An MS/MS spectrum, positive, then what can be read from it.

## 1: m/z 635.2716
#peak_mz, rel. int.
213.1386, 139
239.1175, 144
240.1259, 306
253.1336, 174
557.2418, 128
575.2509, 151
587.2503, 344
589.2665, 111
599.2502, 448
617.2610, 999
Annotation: Likely formula C33H38N4O9 ([M+H]+, ion C33H39N4O9+). Likely class: Tetrapyrroles and derivatives. Confidence 0.97. Collision energy 27.5.
Assigned peaks: m/z 617.2610 C33H37N4O8+ loss of H2O; m/z 599.2502 C33H35N4O7+ loss of 2 H2O; m/z 589.2665 C32H37N4O7+ loss of CH2O2; m/z 587.2503 C32H35N4O7+ loss of CH4O2; m/z 575.2509 C31H35N4O7+ loss of C2H4O2; m/z 253.1336 C16H17N2O+; m/z 240.1259 C15H16N2O+•; m/z 239.1175 C15H15N2O+; m/z 213.1386 C14H17N2+

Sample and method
Organism listed for the study: Ficus carica
Acquired on: Q Exactive
Study: Reference metabolome of Ficus carica, several tissues, redundant spectra removed
